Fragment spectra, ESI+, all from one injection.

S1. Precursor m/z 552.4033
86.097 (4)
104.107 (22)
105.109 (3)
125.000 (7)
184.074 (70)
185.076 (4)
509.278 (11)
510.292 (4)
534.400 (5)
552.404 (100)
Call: lysophosphatidylcholine; LPC 20:0; C28H58NO7P; [M+H]+. Retention 9.1 min.
Peak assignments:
  552.404: C28H59NO7P+ (precursor)
  184.074: C5H15NO4P+
  125.000: C2H6O4P+
  104.107: C5H14NO+
  86.097: C5H12N+

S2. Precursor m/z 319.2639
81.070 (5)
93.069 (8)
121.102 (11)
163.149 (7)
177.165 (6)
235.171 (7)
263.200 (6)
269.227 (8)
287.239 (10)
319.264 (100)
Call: The ion is C21H35O2+. Confidence 1.00. Retention 9.2 min.
Peak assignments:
  319.264: C21H35O2+ (precursor)
  287.239: C20H31O+ (loss of CH4O)
  269.227: C20H29+ (loss of CH6O2)
  263.200: C17H27O2+ (loss of C4H8)
  235.171: C15H23O2+ (loss of C6H12)
  177.165: C13H21+ (loss of C8H14O2)
  163.149: C12H19+ (loss of C9H16O2)
  121.102: C9H13+ (loss of C12H22O2)
  93.069: C7H9+
  81.070: C6H9+

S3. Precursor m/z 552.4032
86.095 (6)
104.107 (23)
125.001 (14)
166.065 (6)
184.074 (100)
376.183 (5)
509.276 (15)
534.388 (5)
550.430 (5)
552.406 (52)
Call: Level 3: LPC 20:0 | C28H58NO7P | [M+H]+. Retention 9.2 min.
Peak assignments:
  552.406: C28H59NO7P+ (precursor)
  184.074: C5H15NO4P+
  166.065: C12H8N+
  104.107: C5H14NO+

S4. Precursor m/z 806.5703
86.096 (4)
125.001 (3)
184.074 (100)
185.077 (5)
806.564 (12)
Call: Level 3: PC 38:6 | C46H80NO8P | [M+H]+. Retention 9.2 min.
Peak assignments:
  806.564: C46H81NO8P+ (precursor)
  184.074: C5H15NO4P+

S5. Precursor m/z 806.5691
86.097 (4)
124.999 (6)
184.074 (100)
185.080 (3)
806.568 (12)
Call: Level 3: PC 38:6 | C46H80NO8P | [M+H]+. Retention 9.2 min.
Peak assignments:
  806.568: C46H81NO8P+ (precursor)
  184.074: C5H15NO4P+

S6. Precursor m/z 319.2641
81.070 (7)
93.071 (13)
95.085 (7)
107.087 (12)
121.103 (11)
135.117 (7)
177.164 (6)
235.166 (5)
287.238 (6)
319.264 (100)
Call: The ion is C21H35O2+. Confidence 1.00. Retention 9.2 min.
Peak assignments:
  319.264: C21H35O2+ (precursor)
  287.238: C20H31O+ (loss of CH4O)
  177.164: C13H21+ (loss of C8H14O2)
  135.117: C10H15+ (loss of C11H20O2)
  107.087: C8H11+
  95.085: C7H11+
  93.071: C7H9+
  81.070: C6H9+

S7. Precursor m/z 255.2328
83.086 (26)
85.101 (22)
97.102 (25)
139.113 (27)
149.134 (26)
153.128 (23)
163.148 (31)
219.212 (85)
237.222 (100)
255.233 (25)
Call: The ion is C16H31O2+. Confidence 1.00. Retention 9.3 min.
Peak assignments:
  255.233: C16H31O2+ (precursor)
  237.222: C16H29O+ (loss of H2O)
  219.212: C16H27+ (loss of 2 H2O)
  153.128: C10H17O+ (loss of C6H14O)
  139.113: C9H15O+ (loss of C7H16O)
  97.102: C7H13+ (loss of C9H18O2)
  85.101: C6H13+ (loss of C10H18O2)
  83.086: C6H11+ (loss of C10H20O2)

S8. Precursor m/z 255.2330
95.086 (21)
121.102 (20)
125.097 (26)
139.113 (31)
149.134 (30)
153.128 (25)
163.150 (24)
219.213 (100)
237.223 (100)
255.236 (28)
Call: The ion is C16H31O2+. Confidence 1.00. Retention 9.3 min.
Peak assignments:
  237.223: C16H29O+ (loss of H2O)
  219.213: C16H27+ (loss of 2 H2O)
  153.128: C10H17O+ (loss of C6H14O)
  139.113: C9H15O+ (loss of C7H16O)
  125.097: C8H13O+ (loss of C8H18O)
  121.102: C9H13+ (loss of C7H18O2)
  95.086: C7H11+ (loss of C9H20O2)

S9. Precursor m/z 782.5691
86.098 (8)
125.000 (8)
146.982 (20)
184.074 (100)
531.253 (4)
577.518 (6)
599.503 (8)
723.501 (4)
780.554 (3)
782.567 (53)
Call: The ion is C42H82NNaO8P+. Likely class: Glycerophospholipids. Confidence 0.97. Retention 9.3 min.
Peak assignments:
  782.567: C42H82NNaO8P+ (precursor)
  146.982: C2H5NaO4P+
  86.098: C5H12N+

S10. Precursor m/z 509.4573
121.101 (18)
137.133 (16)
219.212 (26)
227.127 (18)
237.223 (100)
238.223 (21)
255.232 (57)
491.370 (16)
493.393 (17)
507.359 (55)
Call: The ion is C32H61O4+. Confidence 0.98. Retention 9.3 min.
Peak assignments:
  255.232: C16H31O2+
  237.223: C16H29O+
  219.212: C16H27+
  137.133: C10H17+
  121.101: C9H13+

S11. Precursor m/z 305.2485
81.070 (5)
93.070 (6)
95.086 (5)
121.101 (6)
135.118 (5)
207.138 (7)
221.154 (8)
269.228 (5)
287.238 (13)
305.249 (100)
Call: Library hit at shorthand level: FA 20:4 | C20H32O2 | [M+H]+. Double-bond position and branching are not determined. Class: fatty acid. Retention 9.5 min.
Peak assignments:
  305.249: C20H33O2+ (precursor)
  287.238: C20H31O+ (loss of H2O)
  269.228: C20H29+ (loss of 2 H2O)
  221.154: C14H21O2+ (loss of C6H12)
  207.138: C13H19O2+ (loss of C7H14)
  135.118: C10H15+ (loss of C10H18O2)
  121.101: C9H13+ (loss of C11H20O2)
  95.086: C7H11+
  93.070: C7H9+
  81.070: C6H9+

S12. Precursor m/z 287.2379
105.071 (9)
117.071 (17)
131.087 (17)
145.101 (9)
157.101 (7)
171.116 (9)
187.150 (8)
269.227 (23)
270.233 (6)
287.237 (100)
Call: The ion is C20H31O+. Confidence 1.00. Retention 9.5 min.
Peak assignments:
  287.237: C20H31O+ (precursor)
  270.233: C20H30+•
  269.227: C20H29+ (loss of H2O)
  171.116: C13H15+ (loss of C7H16O)
  157.101: C12H13+ (loss of C8H18O)
  145.101: C11H13+ (loss of C9H18O)
  131.087: C10H11+ (loss of C10H20O)
  117.071: C9H9+ (loss of C11H22O)
  105.071: C8H9+ (loss of C12H22O)

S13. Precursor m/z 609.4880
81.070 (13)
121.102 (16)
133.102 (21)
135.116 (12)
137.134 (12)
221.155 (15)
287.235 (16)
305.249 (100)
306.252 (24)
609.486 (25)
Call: The ion is C40H65O4+. Likely class: Fatty Acyls. Confidence 1.00. Retention 9.5 min.
Peak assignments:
  609.486: C40H65O4+ (precursor)
  305.249: C20H33O2+
  221.155: C14H21O2+
  137.134: C10H17+
  135.116: C10H15+
  133.102: C10H13+
  121.102: C9H13+
  81.070: C6H9+

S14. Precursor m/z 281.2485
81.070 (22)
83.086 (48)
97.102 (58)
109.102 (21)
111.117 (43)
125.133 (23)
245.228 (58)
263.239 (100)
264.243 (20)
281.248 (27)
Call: The ion is C18H33O2+. Likely class: Fatty Acyls. Confidence 1.00. Retention 9.6 min.
Peak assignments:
  281.248: C18H33O2+ (precursor)
  263.239: C18H31O+ (loss of H2O)
  245.228: C18H29+ (loss of 2 H2O)
  125.133: C9H17+ (loss of C9H16O2)
  111.117: C8H15+ (loss of C10H18O2)
  109.102: C8H13+ (loss of C10H20O2)
  97.102: C7H13+ (loss of C11H20O2)
  83.086: C6H11+ (loss of C12H22O2)
  81.070: C6H9+

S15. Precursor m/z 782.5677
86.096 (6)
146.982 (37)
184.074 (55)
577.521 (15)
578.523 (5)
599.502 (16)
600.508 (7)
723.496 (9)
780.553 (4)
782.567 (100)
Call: The ion is C42H82NNaO8P+. Likely class: Glycerophospholipids. Confidence 1.00. Retention 9.6 min.
Peak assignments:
  782.567: C42H82NNaO8P+ (precursor)
  723.496: C39H73NaO8P+ (loss of C3H9N)
  146.982: C2H5NaO4P+
  86.096: C5H12N+

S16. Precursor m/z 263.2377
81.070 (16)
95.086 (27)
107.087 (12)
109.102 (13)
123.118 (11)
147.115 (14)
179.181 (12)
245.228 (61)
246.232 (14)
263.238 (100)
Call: The ion is C18H31O+. Likely class: Fatty Acyls. May be an in-source fragment. Confidence 1.00. Retention 9.6 min.
Peak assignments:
  263.238: C18H31O+ (precursor)
  245.228: C18H29+ (loss of H2O)
  179.181: C13H23+ (loss of C5H8O)
  123.118: C9H15+ (loss of C9H16O)
  109.102: C8H13+ (loss of C10H18O)
  95.086: C7H11+ (loss of C11H20O)
  81.070: C6H9+ (loss of C12H22O)

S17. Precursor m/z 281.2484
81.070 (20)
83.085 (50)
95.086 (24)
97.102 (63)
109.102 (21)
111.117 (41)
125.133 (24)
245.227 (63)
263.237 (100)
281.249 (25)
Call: The ion is C18H33O2+. Likely class: Fatty Acyls. Confidence 1.00. Retention 9.6 min.
Peak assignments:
  281.249: C18H33O2+ (precursor)
  263.237: C18H31O+ (loss of H2O)
  245.227: C18H29+ (loss of 2 H2O)
  125.133: C9H17+ (loss of C9H16O2)
  111.117: C8H15+ (loss of C10H18O2)
  109.102: C8H13+ (loss of C10H20O2)
  97.102: C7H13+ (loss of C11H20O2)
  95.086: C7H11+ (loss of C11H22O2)
  83.085: C6H11+ (loss of C12H22O2)
  81.070: C6H9+

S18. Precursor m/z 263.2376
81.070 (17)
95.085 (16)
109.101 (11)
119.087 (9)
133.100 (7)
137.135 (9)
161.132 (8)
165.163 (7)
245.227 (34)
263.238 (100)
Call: The ion is C18H31O+. Likely class: Fatty Acyls. May be an in-source fragment. Confidence 1.00. Retention 9.6 min.
Peak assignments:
  263.238: C18H31O+ (precursor)
  245.227: C18H29+ (loss of H2O)
  119.087: C9H11+ (loss of C9H20O)
  109.101: C8H13+ (loss of C10H18O)
  95.085: C7H11+ (loss of C11H20O)
  81.070: C6H9+ (loss of C12H22O)

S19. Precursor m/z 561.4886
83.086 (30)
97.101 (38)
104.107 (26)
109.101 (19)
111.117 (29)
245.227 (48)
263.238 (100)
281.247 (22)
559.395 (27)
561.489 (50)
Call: The ion is C36H65O4+. Likely class: Fatty Acyls. Confidence 1.00. Retention 9.6 min.
Peak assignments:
  561.489: C36H65O4+ (precursor)
  281.247: C18H33O2+
  263.238: C18H31O+
  245.227: C18H29+
  111.117: C8H15+
  109.101: C8H13+
  97.101: C7H13+
  83.086: C6H11+

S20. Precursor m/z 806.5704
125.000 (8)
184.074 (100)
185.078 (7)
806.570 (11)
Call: phosphatidylcholine; PC 38:6; C46H80NO8P; [M+H]+. Retention 9.8 min.
Peak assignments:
  806.570: C46H81NO8P+ (precursor)
  184.074: C5H15NO4P+
  125.000: C2H6O4P+

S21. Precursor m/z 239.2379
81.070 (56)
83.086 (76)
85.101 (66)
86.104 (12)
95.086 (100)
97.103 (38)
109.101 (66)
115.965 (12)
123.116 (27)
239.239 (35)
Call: The ion is C16H31O+. Likely class: Fatty Acyls. May be an in-source fragment. Confidence 1.00. Retention 10.1 min.
Peak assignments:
  239.239: C16H31O+ (precursor)
  109.101: C8H13+ (loss of C8H18O)
  95.086: C7H11+ (loss of C9H20O)
  85.101: C6H13+ (loss of C10H18O)
  83.086: C6H11+ (loss of C10H20O)
  81.070: C6H9+ (loss of C10H22O)

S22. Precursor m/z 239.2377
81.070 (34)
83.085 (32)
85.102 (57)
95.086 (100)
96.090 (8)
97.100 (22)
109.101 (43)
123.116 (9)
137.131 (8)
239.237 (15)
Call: The ion is C16H31O+. Likely class: Fatty Acyls. May be an in-source fragment. Confidence 1.00. Retention 10.1 min.
Peak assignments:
  239.237: C16H31O+ (precursor)
  123.116: C9H15+ (loss of C7H16O)
  109.101: C8H13+ (loss of C8H18O)
  95.086: C7H11+ (loss of C9H20O)
  85.102: C6H13+ (loss of C10H18O)
  83.085: C6H11+ (loss of C10H20O)
  81.070: C6H9+ (loss of C10H22O)

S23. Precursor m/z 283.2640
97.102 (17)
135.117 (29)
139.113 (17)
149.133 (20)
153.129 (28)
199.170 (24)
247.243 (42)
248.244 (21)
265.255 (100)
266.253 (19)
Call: The ion is C18H35O2+. Confidence 1.00. Retention 10.2 min.
Peak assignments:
  265.255: C18H33O+ (loss of H2O)
  247.243: C18H31+ (loss of 2 H2O)
  199.170: C12H23O2+ (loss of C6H12)
  153.129: C10H17O+ (loss of C8H18O)
  149.133: C11H17+ (loss of C7H18O2)
  139.113: C9H15O+ (loss of C9H20O)
  135.117: C10H15+ (loss of C8H20O2)
  97.102: C7H13+ (loss of C11H22O2)

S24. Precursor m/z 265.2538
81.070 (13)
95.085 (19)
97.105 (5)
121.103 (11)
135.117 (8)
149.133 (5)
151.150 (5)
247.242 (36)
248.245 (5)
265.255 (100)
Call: The ion is C18H33O+. Confidence 1.00. Retention 10.3 min.
Peak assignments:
  265.255: C18H33O+ (precursor)
  247.242: C18H31+ (loss of H2O)
  149.133: C11H17+ (loss of C7H16O)
  135.117: C10H15+ (loss of C8H18O)
  81.070: C6H9+ (loss of C12H24O)

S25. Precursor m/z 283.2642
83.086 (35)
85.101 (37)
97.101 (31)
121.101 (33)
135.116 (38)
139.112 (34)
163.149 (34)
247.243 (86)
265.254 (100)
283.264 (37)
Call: The ion is C18H35O2+. Confidence 1.00. Retention 10.3 min.
Peak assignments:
  283.264: C18H35O2+ (precursor)
  265.254: C18H33O+ (loss of H2O)
  247.243: C18H31+ (loss of 2 H2O)
  139.112: C9H15O+ (loss of C9H20O)
  135.116: C10H15+ (loss of C8H20O2)
  121.101: C9H13+ (loss of C9H22O2)
  97.101: C7H13+ (loss of C11H22O2)
  85.101: C6H13+ (loss of C12H22O2)
  83.086: C6H11+

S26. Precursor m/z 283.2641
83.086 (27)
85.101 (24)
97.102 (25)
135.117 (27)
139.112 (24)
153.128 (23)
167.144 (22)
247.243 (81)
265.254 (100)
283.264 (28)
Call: The ion is C18H35O2+. Confidence 1.00. Retention 10.3 min.
Peak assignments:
  283.264: C18H35O2+ (precursor)
  265.254: C18H33O+ (loss of H2O)
  247.243: C18H31+ (loss of 2 H2O)
  167.144: C11H19O+ (loss of C7H16O)
  153.128: C10H17O+ (loss of C8H18O)
  139.112: C9H15O+ (loss of C9H20O)
  135.117: C10H15+ (loss of C8H20O2)
  97.102: C7H13+ (loss of C11H22O2)
  85.101: C6H13+ (loss of C12H22O2)
  83.086: C6H11+

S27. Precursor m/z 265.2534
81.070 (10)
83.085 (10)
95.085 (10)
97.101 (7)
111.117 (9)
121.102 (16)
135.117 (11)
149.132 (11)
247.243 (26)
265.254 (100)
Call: The ion is C18H33O+. Likely class: Fatty Acyls. Confidence 1.00. Retention 10.3 min.
Peak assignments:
  265.254: C18H33O+ (precursor)
  247.243: C18H31+ (loss of H2O)
  149.132: C11H17+ (loss of C7H16O)
  135.117: C10H15+ (loss of C8H18O)
  121.102: C9H13+ (loss of C9H20O)
  111.117: C8H15+ (loss of C10H18O)
  97.101: C7H13+ (loss of C11H20O)
  83.085: C6H11+ (loss of C12H22O)
  81.070: C6H9+ (loss of C12H24O)

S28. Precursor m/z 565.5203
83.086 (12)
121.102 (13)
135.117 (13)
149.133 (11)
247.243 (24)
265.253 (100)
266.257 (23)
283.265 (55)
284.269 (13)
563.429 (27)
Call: The ion is C36H69O4+. Likely class: Fatty Acyls. Confidence 1.00. Retention 10.3 min.
Peak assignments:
  283.265: C18H35O2+
  265.253: C18H33O+
  247.243: C18H31+
  149.133: C11H17+
  135.117: C10H15+
  121.102: C9H13+
  83.086: C6H11+

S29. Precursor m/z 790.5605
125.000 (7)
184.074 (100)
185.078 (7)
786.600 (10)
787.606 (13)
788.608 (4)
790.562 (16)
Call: Ion C42H81NO10P+, likely [M+H]+ of C42H80NO10P; structure open. Likely class: Glycerophospholipids. Confidence 0.92. Retention 10.3 min.
Peak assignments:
  790.562: C42H81NO10P+ (precursor)
  184.074: C5H15NO4P+
  125.000: C2H6O4P+

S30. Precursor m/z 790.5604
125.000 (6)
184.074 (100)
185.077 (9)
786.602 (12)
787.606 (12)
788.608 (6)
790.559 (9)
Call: Ion C42H81NO10P+, likely [M+H]+ of C42H80NO10P; structure open. Likely class: Glycerophospholipids. Confidence 0.92. Retention 10.4 min.
Peak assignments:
  790.559: C42H81NO10P+ (precursor)
  184.074: C5H15NO4P+
  125.000: C2H6O4P+

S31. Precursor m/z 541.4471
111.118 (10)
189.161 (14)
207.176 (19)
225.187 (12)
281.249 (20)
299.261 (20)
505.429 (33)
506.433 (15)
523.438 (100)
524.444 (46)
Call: Ion C32H61O6+, likely [M+H]+ of C32H60O6; structure open. Confidence 0.70. Retention 10.5 min.
Peak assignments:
  523.438: C32H59O5+ (loss of H2O)
  505.429: C32H57O4+ (loss of 2 H2O)
  299.261: C18H35O3+
  281.249: C18H33O2+
  111.118: C8H15+

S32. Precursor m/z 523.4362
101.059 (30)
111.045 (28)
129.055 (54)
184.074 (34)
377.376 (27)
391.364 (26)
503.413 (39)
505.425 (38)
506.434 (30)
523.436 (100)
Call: Formula C32H58O5 ([M+H]+), rings plus double bonds: 4. No structure assigned. Retention 10.6 min.
Peak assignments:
  523.436: C32H59O5+ (precursor)
  506.434: C32H58O4+•
  505.425: C32H57O4+ (loss of H2O)
  184.074: C9H12O4+•
  129.055: C6H9O3+
  111.045: C6H7O2+
  101.059: C5H9O2+

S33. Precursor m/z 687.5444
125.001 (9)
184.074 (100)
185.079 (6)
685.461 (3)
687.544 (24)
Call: [M+H]+ of SM 33:2;O2, C38H75N2O6P (rule-based lipid annotation). Retention 10.8 min.
Peak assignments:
  687.544: C38H76N2O6P+ (precursor)
  184.074: C5H15NO4P+

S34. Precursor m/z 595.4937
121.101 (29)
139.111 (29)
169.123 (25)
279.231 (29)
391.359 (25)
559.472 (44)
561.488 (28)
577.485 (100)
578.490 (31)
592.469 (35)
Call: Ion formula probably C36H67O6+. Confidence 0.74. Retention 10.9 min.
Peak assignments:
  577.485: C36H65O5+ (loss of H2O)
  559.472: C36H63O4+ (loss of 2 H2O)
  391.359: C26H47O2+
  279.231: C18H31O2+
  169.123: C10H17O2+
  121.101: C9H13+

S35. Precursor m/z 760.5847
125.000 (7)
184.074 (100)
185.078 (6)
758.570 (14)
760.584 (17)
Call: Fragments are those of a phosphatidylcholine. Mass fits PC 34:1, C42H82NO8P, as [M+H]+. Retention 11.1 min.
Peak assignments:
  760.584: C42H83NO8P+ (precursor)
  184.074: C5H15NO4P+
  125.000: C2H6O4P+

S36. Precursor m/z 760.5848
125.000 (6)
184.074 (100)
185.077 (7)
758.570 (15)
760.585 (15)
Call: phosphatidylcholine; PC 34:1; C42H82NO8P; [M+H]+. Retention 11.1 min.
Peak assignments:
  760.585: C42H83NO8P+ (precursor)
  184.074: C5H15NO4P+
  125.000: C2H6O4P+

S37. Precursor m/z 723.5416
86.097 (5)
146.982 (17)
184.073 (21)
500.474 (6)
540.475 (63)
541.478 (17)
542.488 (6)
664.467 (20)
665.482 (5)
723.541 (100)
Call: Ion C39H77N2NaO6P+, likely [M+Na]+ of C39H77N2O6P; structure open. Likely class: Sphingolipids. Confidence 0.95. Retention 11.3 min.
Peak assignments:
  723.541: C39H77N2NaO6P+ (precursor)
  664.467: C36H68NNaO6P+ (loss of C3H9N)
  540.475: C34H63NNaO2+ (loss of C5H14NO4P)
  146.982: C2H5NaO4P+
  86.097: C5H12N+

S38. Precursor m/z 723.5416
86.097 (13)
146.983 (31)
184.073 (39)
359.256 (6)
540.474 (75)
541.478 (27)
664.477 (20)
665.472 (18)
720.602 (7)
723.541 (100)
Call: Ion C39H77N2NaO6P+, likely [M+Na]+ of C39H77N2O6P; structure open. Likely class: Sphingolipids. Confidence 0.93. Retention 11.3 min.
Peak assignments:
  723.541: C39H77N2NaO6P+ (precursor)
  540.474: C34H63NNaO2+ (loss of C5H14NO4P)
  146.983: C2H5NaO4P+
  86.097: C5H12N+

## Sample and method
Source: Homo sapiens
Mass spectrometer: maXis 4G
Study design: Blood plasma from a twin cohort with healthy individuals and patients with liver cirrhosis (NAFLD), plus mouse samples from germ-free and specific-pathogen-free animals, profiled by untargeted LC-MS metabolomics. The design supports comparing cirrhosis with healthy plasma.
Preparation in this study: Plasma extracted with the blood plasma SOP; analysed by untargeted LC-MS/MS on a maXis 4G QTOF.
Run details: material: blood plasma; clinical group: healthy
Project: Nobel twin study blood plasma
MassIVE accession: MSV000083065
